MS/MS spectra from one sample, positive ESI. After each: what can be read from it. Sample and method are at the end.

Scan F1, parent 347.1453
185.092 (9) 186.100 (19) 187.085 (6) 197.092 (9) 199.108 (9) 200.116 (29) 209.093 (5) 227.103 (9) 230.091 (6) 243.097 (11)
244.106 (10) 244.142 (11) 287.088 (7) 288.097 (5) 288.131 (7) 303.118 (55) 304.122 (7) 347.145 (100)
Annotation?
Peaks explained: 303.118 C12H19N2O7+, 243.097 C10H15N2O5+, 197.092 C9H13N2O3+, 185.092 C8H13N2O3+. C14H22N2O8, [M+H]+: Porphyra-334 or an isomer (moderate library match). COC1=C(NC(C(=O)O)C(C)O)CC(O)(CO)CC1=NCC(=O)O. It comes off at 0.3 min.

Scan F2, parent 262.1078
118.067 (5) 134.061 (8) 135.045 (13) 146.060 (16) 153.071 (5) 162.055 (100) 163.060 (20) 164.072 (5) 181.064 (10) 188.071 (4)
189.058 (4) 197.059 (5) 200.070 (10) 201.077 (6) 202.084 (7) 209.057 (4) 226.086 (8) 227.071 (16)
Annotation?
Fragment formulas: 227.071 C14H11O3+, 162.055 C9H8NO2+, 146.060 C9H8NO+. Composition C14H16NO4+; not identified further. Confidence 1.00. It comes off at 0.5 min.

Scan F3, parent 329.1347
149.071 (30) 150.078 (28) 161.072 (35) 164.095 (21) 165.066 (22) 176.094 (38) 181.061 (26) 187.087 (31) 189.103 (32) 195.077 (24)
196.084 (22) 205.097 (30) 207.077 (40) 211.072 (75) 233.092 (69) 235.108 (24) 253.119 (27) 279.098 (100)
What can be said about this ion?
Assigned ions: 279.098 C13H15N2O5+, 233.092 C12H13N2O3+, 211.072 C9H11N2O4+. C14H21N2O7+; most likely C14H20N2O7 as [M+H]+. No structure assigned. Confidence 0.92. It comes off at 2.8 min.
Candidates for C14H20N2O7 [M+H]+, with the chance of each: CC=C(NC1=C(OC)C(=NCC(=O)O)CC(O)(CO)C1)C(=O)O 21% | COC1=C(NC(C(=O)O)C(C)O)C=C(CO)CC1=NCC(=O)O (in silico) 7% | none of these 72%

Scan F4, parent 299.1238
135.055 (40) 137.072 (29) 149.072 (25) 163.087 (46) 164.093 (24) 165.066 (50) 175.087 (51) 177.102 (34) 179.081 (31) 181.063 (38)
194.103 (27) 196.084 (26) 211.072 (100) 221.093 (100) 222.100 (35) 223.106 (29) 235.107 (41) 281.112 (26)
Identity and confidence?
Assigned ions: 221.093 C11H13N2O3+, 211.072 C9H11N2O4+. C13H19N2O6+; most likely C13H18N2O6 as [M+H]+. No structure assigned. Class: Carboxylic acids and derivatives. Confidence 0.94. It comes off at 3.1 min.

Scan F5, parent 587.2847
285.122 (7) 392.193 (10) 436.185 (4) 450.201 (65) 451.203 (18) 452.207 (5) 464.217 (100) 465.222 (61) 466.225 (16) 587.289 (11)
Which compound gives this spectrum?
Fragment formulas: 464.217 C26H30N3O5+, 450.201 C25H28N3O5+, 285.122 C16H17N2O3+. C33H39N4O6+; most likely C33H38N4O6 as [M+H]+. No structure assigned. Class: Tetrapyrroles and derivatives. Confidence 0.99. It comes off at 5.1 min.
Candidates for C33H38N4O6 [M+H]+, with the chance of each: C=CC1=C(C)C(Cc2[nH]c(C=c3[nH]c(=CC4=NC(=O)C(C)C4=CC)c(C)c3CCC(=O)O)c(CCC(=O)O)c2C)NC1=O 30% | none of these 70%

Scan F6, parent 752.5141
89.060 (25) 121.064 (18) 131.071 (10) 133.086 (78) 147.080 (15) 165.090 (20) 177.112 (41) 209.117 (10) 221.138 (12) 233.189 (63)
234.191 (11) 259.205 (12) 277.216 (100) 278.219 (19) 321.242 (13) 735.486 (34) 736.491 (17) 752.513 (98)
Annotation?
Fragment formulas: 277.216 C18H29O2+, 233.189 C16H25O+, 133.086 C6H13O3+. C38H74NO13+; most likely C38H70O13 as [M+NH4]+. No structure assigned. Confidence 0.99. It comes off at 7.2 min.
Candidates for C38H70O13 [M+NH4]+, with the chance of each: CC(C)(C)CC(C)(C)c1ccc(OCCOCCOCCOCCOCCOCCOCCOCCOCCOCCOCCOCCO)cc1 48% | CCCCCCCCc1ccc(OCCOCCOCCOCCOCCOCCOCCOCCOCCOCCOCCOCCO)cc1 12% | none of these 40%

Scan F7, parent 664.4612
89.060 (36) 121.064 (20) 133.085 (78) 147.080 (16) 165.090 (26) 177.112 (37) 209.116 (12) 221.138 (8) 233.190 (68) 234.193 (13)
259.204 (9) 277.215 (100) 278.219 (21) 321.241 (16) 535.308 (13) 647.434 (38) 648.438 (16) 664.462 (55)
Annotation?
Peaks explained: 277.215 C18H29O2+, 233.190 C16H25O+, 133.085 C6H13O3+. C34H66NO11+; most likely C34H62O11 as [M+NH4]+. No structure assigned. Confidence 0.94. It comes off at 7.2 min.
Candidates for C34H62O11 [M+NH4]+, with the chance of each: Oxtoxynol-10, CC(C)(C)CC(C)(C)c1ccc(OCCOCCOCCOCCOCCOCCOCCOCCOCCOCCO)cc1 47% | CCCCCCCCc1ccc(OCCOCCOCCOCCOCCOCCOCCOCCOCCOCCO)cc1 9% | CCCCCC(C)(C)c1ccc(OCCOCCOCCOCCOCCOCCOCCOCCOCCOCCO)cc1 3% | none of these 41%

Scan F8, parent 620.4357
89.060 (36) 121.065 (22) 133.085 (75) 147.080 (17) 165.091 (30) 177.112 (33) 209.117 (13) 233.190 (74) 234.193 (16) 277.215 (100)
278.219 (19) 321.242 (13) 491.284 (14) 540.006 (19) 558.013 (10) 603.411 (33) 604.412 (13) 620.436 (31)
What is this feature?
Assigned ions: 277.215 C18H29O2+, 233.190 C16H25O+, 133.085 C6H13O3+, 89.060 C4H9O2+. C32H62NO10+; most likely C32H58O10 as [M+NH4]+. No structure assigned. Class: Benzene and substituted derivatives. Confidence 0.96. It comes off at 7.2 min.
Candidates for C32H58O10 [M+NH4]+, with the chance of each: Igepal CA, CC(C)(C)CC(C)(C)c1ccc(OCCOCCOCCOCCOCCOCCOCCOCCOCCO)cc1 44% | CCCCCCCCc1ccc(OCCOCCOCCOCCOCCOCCOCCOCCOCCO)cc1 14% | none of these 42%

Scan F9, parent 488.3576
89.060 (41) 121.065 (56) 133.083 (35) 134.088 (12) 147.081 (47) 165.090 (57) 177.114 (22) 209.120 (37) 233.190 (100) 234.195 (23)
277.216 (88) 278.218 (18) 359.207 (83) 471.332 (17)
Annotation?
Assigned ions: 359.207 C18H31O7+, 233.190 C16H25O+, 147.081 C10H11O+, 121.065 C8H9O+. Composition C26H50NO7+; not identified further. Class: Benzene and substituted derivatives. Confidence 1.00. It comes off at 7.3 min.

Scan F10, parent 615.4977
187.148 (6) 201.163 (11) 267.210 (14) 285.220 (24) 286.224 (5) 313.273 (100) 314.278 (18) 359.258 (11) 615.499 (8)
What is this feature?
Fragment formulas: 359.258 C23H35O3+, 313.273 C19H37O3+, 285.220 C20H29O+, 267.210 C20H27+. C39H67O5+; most likely C39H66O5 as [M+H]+. No structure assigned. Class: Glycerolipids. Confidence 0.98. It comes off at 10.2 min.

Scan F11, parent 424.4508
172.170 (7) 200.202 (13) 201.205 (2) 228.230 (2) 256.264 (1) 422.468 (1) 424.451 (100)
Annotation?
Main product ions: 256.264 C16H34NO+, 200.202 C12H26NO+, 172.170 C10H22NO+. C28H58NO+; most likely C28H57NO as [M+H]+. No structure assigned. Class: Fatty Acyls. Confidence 0.96. It comes off at 11.4 min.
Candidates for C28H57NO [M+H]+, with the chance of each: N-hexadecyldodecanamide, CCCCCCCCCCCCCCCCNC(=O)CCCCCCCCCCC 46% | N-dodecylhexadecanamide, CCCCCCCCCCCCCCCC(=O)NCCCCCCCCCCCC 14% | N-octadecyldecanamide, CCCCCCCCCCCCCCCCCCNC(=O)CCCCCCCCC 7% | N-octylicosanamide, CCCCCCCCCCCCCCCCCCCC(=O)NCCCCCCCC 4% | N-tetradecyltetradecanamide, CCCCCCCCCCCCCCNC(=O)CCCCCCCCCCCCC 3% | none of these 26%

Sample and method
Source given for the study: food metagenome
Acquired on: maXis
Sample: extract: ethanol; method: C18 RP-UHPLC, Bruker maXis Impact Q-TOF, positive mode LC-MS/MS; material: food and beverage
Study: Global Foodomics dataset 3500
